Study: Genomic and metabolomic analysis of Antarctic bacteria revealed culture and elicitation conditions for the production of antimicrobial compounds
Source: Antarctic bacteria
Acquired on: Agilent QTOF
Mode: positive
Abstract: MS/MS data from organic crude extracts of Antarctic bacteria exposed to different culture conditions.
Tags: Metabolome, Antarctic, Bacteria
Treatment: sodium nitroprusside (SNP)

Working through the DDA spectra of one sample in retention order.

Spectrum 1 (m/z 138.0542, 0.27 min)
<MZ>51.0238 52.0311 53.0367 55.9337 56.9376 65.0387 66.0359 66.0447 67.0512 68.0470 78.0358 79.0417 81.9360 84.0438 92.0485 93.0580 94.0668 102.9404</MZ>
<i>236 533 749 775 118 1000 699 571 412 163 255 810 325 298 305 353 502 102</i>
<assignment>"C4H3+ loss of C3H5NO2" "" "" "" "" "C5H5+ loss of C2H3NO2" "" "" "" "" "" "" "" "C4H6NO+ loss of C3H2O" "C6H6N+ loss of CH2O2" "" "" ""</assignment>
Interpretation: Composition C7H8NO2+; not identified further. Likely class: Pyridines and derivatives.

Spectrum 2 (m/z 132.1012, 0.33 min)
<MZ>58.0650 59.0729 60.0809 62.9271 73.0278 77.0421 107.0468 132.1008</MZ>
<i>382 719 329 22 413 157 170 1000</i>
<assignment>"C3H8N+ loss of C3H6O2" "" "C3H10N+ loss of C3H4O2" "" "C3H5O2+ loss of C3H9N" "" "" "C6H14NO2+ precursor"</assignment>
Interpretation: Likely formula C6H13NO2 ([M+H]+, ion C6H14NO2+).
Chance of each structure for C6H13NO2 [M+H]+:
- Beta-alanine betaine, C[N+](C)(C)CCC(=O)[O-] 56%
- something else 44%

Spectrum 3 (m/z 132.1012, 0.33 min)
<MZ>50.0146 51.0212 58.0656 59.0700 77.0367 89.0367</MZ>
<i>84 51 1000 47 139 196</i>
<assignment>"" "C4H3+ loss of C2H11NO2" "C3H8N+ loss of C3H6O2" "" "" ""</assignment>
Interpretation: Composition C6H14NO2+; not identified further.
Chance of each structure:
- (3-hydroxy-2-oxopropyl)-trimethylazanium, C[N+](C)(C)CC(=O)CO as [M]+ 5%
- Alanine betaine, CC(C(=O)[O-])[N+](C)(C)C as [M]+ 5%
- (2-methoxy-2-oxoethyl)-trimethylazanium, COC(=O)C[N+](C)(C)C as [M]+ 3%
- something else 87%

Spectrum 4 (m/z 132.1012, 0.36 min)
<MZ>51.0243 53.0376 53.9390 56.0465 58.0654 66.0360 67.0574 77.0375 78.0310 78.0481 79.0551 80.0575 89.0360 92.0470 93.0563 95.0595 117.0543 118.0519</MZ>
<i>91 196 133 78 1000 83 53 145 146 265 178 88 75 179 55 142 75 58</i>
<assignment>"C4H3+ loss of C2H11NO2" "C4H5+ loss of C2H9NO2" "" "" "C3H8N+ loss of C3H6O2" "" "" "" "" "" "C6H7+ loss of 2 H2O + NH3" "" "" "" "" "" "" ""</assignment>
Interpretation: Likely formula C6H13NO2 ([M+H]+, ion C6H14NO2+).

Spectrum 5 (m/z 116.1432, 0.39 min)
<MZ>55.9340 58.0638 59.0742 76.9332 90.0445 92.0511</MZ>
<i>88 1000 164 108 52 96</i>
<assignment>"" "C3H8N+ loss of C4H10" "" "" "" ""</assignment>
Interpretation: Likely formula C7H17N ([M+H]+, ion C7H18N+). Likely class: Organonitrogen compounds.
Chance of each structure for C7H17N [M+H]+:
- Heptylamine, CCCCCCCN 30%
- Methylhexanamine, CCC(C)CC(C)N 10%
- Tuaminoheptane, CCCCCC(C)N 9%
- something else 51%

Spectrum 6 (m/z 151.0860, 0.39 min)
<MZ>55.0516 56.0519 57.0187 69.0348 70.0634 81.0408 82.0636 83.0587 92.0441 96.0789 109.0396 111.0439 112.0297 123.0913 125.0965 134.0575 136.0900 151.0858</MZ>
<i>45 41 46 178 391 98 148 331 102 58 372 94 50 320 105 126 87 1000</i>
<assignment>"" "" "" "C4H5O+ loss of C4H6N2" "C4H8N+ loss of C4H3NO" "" "C5H8N+ loss of C3H3NO" "C4H7N2+ loss of C4H4O" "" "C6H10N+ loss of C2HNO" "C5H5N2O+ loss of C3H6" "" "" "C7H11N2+ loss of CO" "" "" "" "C8H11N2O+ precursor"</assignment>
Interpretation: Composition C8H11N2O+; not identified further.

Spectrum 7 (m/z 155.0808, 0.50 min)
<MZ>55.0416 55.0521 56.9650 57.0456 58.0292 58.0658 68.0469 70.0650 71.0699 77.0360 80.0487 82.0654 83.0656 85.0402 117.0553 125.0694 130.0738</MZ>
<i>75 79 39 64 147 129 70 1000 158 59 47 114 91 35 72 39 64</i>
<assignment>"" "" "" "C2H5N2+ loss of C5H6O2" "C2H4NO+ loss of C5H7NO" "C3H8N+ loss of C4H3NO2" "" "C4H8N+ loss of C3H3NO2" "" "" "C5H6N+ loss of C2H5NO2" "C5H8N+ loss of C2H3NO2" "" "" "" "" ""</assignment>
Interpretation: Likely formula C7H10N2O2 ([M+H]+, ion C7H11N2O2+). Likely class: Carboxylic acids and derivatives.
Chance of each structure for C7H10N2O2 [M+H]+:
- Cyclo-prolylglycine, O=C1NCC(=O)N2CCCC12 37%
- 3-prop-2-enylpiperazine-2,5-dione, C=CCC1NC(=O)CNC1=O 15%
- 3-propan-2-ylidenepiperazine-2,5-dione, CC(C)=C1NC(=O)CNC1=O 6%
- 6,7,8,8a-tetrahydro-4H-pyrrolo[1,2-a]pyrazine-1,3-dione, O=C1CN2CCCC2C(=O)N1 3%
- something else 39%

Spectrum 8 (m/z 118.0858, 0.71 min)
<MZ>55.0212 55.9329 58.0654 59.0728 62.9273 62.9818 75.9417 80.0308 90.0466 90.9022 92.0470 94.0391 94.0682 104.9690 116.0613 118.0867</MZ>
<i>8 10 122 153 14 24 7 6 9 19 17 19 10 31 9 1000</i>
<assignment>"" "" "C3H8N+ loss of C2H4O2" "" "" "" "" "" "" "" "" "" "" "" "" "C5H12NO2+ precursor"</assignment>
Interpretation: Composition C5H12NO2+; not identified further. Likely class: Carboxylic acids and derivatives.

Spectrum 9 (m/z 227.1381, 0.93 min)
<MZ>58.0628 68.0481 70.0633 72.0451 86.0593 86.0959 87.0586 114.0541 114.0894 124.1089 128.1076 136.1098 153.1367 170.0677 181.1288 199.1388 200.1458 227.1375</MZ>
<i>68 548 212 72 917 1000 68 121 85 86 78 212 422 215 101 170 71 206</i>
<assignment>"" "C4H6N+" "" "C3H6NO+" "C4H8NO+" "C5H12N+" "" "C5H8NO2+" "C6H12NO+" "" "" "" "C9H17N2+ loss of C2H2O3" "" "" "" "" "C11H19N2O3+ precursor"</assignment>
Interpretation: Tentative: cyclo(L-Leu-L-4-Hyp) (C11H18N2O3, [M+H]+), CC(C)CC1NC(=O)C2CC(O)CN2C1=O, or a close isomer. Belongs to Organic acids and derivatives > Carboxylic acids and derivatives.

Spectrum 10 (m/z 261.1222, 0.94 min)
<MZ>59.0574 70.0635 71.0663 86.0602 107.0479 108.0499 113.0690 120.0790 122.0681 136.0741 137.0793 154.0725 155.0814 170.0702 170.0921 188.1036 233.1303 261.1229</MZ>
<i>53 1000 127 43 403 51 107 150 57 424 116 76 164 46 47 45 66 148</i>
<assignment>"" "C4H8N+" "" "" "C7H7O+" "" "C5H9N2O+" "" "" "C8H10NO+" "" "" "C7H11N2O2+" "" "" "" "" "C14H17N2O3+ precursor"</assignment>
Interpretation: Tentative: cyclo(tyrosyl-prolyl) (C14H16N2O3, [M+H]+), O=C1C(Cc2ccc(O)cc2)N=C(O)C2CCCN12, or a close isomer. (Carboxylic acids and derivatives)

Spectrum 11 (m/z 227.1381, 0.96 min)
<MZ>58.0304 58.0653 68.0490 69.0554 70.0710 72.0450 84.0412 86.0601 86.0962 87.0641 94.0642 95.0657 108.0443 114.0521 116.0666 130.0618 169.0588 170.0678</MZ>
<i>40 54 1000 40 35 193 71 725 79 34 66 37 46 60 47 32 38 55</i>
<assignment>"" "C3H8N+" "C4H6N+" "" "" "C3H6NO+" "" "C4H8NO+" "C5H12N+" "" "C6H8N+" "" "" "" "" "" "C7H9N2O3+ loss of C4H10" ""</assignment>
Interpretation: Level 3: C11H18N2O3 | [M+H]+ | cyclo(L-Leu-L-4-Hyp) or isomer | CC(C)CC1NC(=O)C2CC(O)CN2C1=O. Compound class: Carboxylic acids and derivatives.

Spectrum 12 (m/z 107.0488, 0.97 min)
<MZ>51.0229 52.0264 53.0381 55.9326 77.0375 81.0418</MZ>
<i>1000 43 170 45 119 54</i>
<assignment>"C4H3+ loss of C3H4O" "" "C4H5+ loss of C3H2O" "" "C6H5+ loss of CH2O" ""</assignment>
Interpretation: Composition C7H7O+; not identified further. May be an in-source fragment.

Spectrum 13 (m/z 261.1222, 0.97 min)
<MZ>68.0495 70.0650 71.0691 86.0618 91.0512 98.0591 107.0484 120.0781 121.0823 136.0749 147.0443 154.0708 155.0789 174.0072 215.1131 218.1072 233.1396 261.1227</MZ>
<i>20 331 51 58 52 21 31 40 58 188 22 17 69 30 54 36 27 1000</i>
<assignment>"" "C4H8N+" "" "" "" "C5H8NO+" "C7H7O+" "" "" "C8H10NO+" "C9H7O2+" "" "" "" "" "" "" "C14H17N2O3+ precursor"</assignment>
Interpretation: Level 3: C14H16N2O3 | [M+H]+ | cyclo(tyrosyl-prolyl) or isomer | O=C1C(Cc2ccc(O)cc2)N=C(O)C2CCCN12. Belongs to Organic acids and derivatives > Carboxylic acids and derivatives.

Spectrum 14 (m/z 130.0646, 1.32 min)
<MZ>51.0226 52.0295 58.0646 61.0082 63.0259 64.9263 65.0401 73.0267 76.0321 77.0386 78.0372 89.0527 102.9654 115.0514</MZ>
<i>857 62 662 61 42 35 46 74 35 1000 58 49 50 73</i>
<assignment>"C4H3+ loss of C5H5N" "" "" "" "" "" "" "" "" "C6H5+ loss of C3H3N" "" "" "" ""</assignment>
Interpretation: Composition C9H8N+; not identified further.

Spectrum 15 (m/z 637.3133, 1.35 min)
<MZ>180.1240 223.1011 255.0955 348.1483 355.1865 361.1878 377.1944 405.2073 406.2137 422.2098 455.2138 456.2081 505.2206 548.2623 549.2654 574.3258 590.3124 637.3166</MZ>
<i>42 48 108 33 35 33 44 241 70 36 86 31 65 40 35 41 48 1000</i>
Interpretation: Unknown.

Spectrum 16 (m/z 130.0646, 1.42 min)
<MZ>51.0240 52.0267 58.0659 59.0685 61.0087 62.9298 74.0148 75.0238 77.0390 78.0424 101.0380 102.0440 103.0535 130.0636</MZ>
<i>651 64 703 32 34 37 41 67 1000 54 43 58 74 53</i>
<assignment>"C4H3+ loss of C5H5N" "" "" "" "" "" "" "" "C6H5+ loss of C3H3N" "" "C8H5+ loss of CH3N" "" "C8H7+ loss of HCN" "C9H8N+ precursor"</assignment>
Interpretation: Composition C9H8N+; not identified further.

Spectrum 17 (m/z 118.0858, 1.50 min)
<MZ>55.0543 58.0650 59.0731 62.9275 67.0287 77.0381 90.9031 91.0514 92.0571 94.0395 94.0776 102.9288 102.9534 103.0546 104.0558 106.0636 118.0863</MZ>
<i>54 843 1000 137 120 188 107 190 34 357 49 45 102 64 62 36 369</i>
<assignment>"C4H7+ loss of CH5NO2" "C3H8N+ loss of C2H4O2" "" "" "" "" "" "" "" "" "" "" "" "" "" "" "C5H12NO2+ precursor"</assignment>
Interpretation: Composition C5H12NO2+; not identified further. Likely class: Carboxylic acids and derivatives.

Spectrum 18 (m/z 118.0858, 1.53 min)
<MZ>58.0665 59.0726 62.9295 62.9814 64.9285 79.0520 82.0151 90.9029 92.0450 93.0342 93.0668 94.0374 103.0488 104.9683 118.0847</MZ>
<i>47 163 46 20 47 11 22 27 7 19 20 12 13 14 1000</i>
<assignment>"C3H8N+ loss of C2H4O2" "" "" "" "" "" "" "" "" "" "" "" "" "" "C5H12NO2+ precursor"</assignment>
Interpretation: Composition C5H12NO2+; not identified further.

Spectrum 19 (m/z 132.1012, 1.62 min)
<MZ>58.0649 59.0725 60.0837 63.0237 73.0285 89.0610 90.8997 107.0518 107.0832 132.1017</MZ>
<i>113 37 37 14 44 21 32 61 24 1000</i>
<assignment>"C3H8N+ loss of C3H6O2" "" "" "C5H3+ loss of CH11NO2" "C3H5O2+ loss of C3H9N" "C4H9O2+ loss of C2H5N" "" "" "" "C6H14NO2+ precursor"</assignment>
Interpretation: Composition C6H14NO2+; not identified further.
Chance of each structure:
- Beta-alanine betaine, C[N+](C)(C)CCC(=O)[O-] as [M+H]+ 30%
- (2-hydroxy-3-oxopropyl)-trimethylazanium, C[N+](C)(C)CC(O)C=O as [M]+ 4%
- something else 66%

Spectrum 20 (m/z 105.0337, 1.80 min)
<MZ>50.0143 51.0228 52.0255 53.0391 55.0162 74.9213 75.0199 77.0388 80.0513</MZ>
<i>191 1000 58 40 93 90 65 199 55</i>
<assignment>"" "C4H3+ loss of C3H2O" "" "" "C3H3O+ loss of C4H2" "" "" "C6H5+ loss of CO" ""</assignment>
Interpretation: Tentative composition C7H5O+.

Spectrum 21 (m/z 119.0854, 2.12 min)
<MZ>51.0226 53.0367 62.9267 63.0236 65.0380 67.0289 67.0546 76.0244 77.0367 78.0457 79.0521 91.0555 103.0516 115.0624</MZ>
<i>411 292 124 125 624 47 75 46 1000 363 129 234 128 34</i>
<assignment>"C4H3+ loss of C5H8" "" "" "C5H3+ loss of C4H8" "C5H5+ loss of C4H6" "" "C5H7+ loss of C4H4" "" "C6H5+ loss of C3H6" "" "" "C7H7+ loss of C2H4" "" ""</assignment>
Interpretation: Composition C9H11+; not identified further.

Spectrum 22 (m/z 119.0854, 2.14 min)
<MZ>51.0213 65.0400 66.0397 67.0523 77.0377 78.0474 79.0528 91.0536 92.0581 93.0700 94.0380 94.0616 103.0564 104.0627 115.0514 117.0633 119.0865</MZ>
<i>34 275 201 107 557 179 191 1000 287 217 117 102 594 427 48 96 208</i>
<assignment>"" "" "" "" "C6H5+ loss of C3H6" "" "C6H7+ loss of C3H4" "C7H7+ loss of C2H4" "" "C7H9+ loss of C2H2" "" "" "" "" "" "" "C9H11+ precursor"</assignment>
Interpretation: Composition C9H11+; not identified further.

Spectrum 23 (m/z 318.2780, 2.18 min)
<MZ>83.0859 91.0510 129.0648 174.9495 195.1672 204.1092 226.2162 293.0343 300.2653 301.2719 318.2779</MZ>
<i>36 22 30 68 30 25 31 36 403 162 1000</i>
<assignment>"C6H11+" "" "" "" "" "" "C14H28NO+ loss of C7H8" "" "C21H34N+ loss of H2O" "" "C21H36NO+ precursor"</assignment>
Interpretation: Composition C21H36NO+; not identified further.

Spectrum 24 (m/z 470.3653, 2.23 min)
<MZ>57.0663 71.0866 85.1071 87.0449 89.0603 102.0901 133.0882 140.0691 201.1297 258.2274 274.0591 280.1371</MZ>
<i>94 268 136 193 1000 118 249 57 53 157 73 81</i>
<assignment>"" "C5H11+" "" "C4H7O2+" "C4H9O2+" "" "" "" "" "" "" ""</assignment>
Interpretation: Composition C23H52NO8+; not identified further. Likely class: Organooxygen compounds.

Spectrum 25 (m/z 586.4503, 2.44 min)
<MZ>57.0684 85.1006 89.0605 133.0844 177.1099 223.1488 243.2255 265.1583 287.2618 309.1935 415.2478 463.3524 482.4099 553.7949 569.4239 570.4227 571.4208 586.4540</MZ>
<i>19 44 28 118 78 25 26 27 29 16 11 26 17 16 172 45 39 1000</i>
<assignment>"C4H9+" "C6H13+" "C4H9O2+" "C6H13O3+" "C8H17O4+" "C17H19+" "" "C19H21O+" "" "" "" "" "" "" "C29H61O10+ loss of NH3" "C28H60NO10+ loss of CH4" "" "C29H64NO10+ precursor"</assignment>
Interpretation: Composition C29H64NO10+; not identified further. Likely class: Organooxygen compounds.

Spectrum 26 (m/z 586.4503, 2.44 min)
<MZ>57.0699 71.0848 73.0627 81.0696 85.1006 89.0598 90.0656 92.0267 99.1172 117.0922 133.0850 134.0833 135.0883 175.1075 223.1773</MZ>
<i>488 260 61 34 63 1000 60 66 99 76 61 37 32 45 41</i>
<assignment>"C4H9+" "C5H11+" "" "" "C6H13+" "C4H9O2+" "" "" "C7H15+" "C6H13O2+" "C6H13O3+" "" "" "" ""</assignment>
Interpretation: Likely formula C29H60O10 ([M+NH4]+, ion C29H64NO10+). Likely class: Organooxygen compounds.
Chance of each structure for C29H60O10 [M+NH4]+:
- CCCCCCCCCCCOCCOCCOCCOCCOCCOCCOCCOCCOCCO 52%
- something else 48%

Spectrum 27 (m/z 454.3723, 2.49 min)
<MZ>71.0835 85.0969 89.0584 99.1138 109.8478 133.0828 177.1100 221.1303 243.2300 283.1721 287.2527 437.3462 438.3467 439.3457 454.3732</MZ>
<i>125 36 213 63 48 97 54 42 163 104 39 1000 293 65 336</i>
<assignment>"" "" "C4H9O2+" "" "" "" "C8H17O4+" "" "C15H31O2+" "C12H27O7+" "" "C23H49O7+ loss of NH3" "" "" "C23H52NO7+ precursor"</assignment>
Interpretation: Likely formula C23H48O7 ([M+NH4]+, ion C23H52NO7+). Likely class: Organooxygen compounds.
Chance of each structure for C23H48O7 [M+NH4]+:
- CCCCCCCCCCCOCCOCCOCCOCCOCCOCCO 50%
- something else 50%

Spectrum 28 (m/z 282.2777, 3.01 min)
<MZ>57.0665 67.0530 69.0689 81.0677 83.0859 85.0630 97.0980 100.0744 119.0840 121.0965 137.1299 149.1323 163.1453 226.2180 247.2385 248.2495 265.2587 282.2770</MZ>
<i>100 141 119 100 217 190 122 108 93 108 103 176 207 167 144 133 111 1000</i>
<assignment>"" "C5H7+" "C5H9+" "" "C6H11+" "C5H9O+" "" "C5H10NO+" "C9H11+" "" "" "C11H17+" "" "C14H28NO+ loss of C4H8" "" "" "" "C18H36NO+ precursor"</assignment>
Interpretation: Composition C18H36NO+; not identified further.

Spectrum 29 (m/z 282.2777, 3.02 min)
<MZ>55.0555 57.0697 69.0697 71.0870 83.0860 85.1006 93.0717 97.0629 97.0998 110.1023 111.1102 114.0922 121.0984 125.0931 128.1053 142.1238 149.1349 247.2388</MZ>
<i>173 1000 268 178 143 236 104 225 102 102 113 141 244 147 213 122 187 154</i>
<assignment>"C4H7+" "C4H9+" "C5H9+" "" "C6H11+" "C6H13+" "" "C6H9O+" "C7H13+" "" "" "C6H12NO+" "" "" "C7H14NO+" "C8H16NO+" "" "C18H31+ loss of H2O + NH3"</assignment>
Interpretation: Composition C18H36NO+; not identified further.
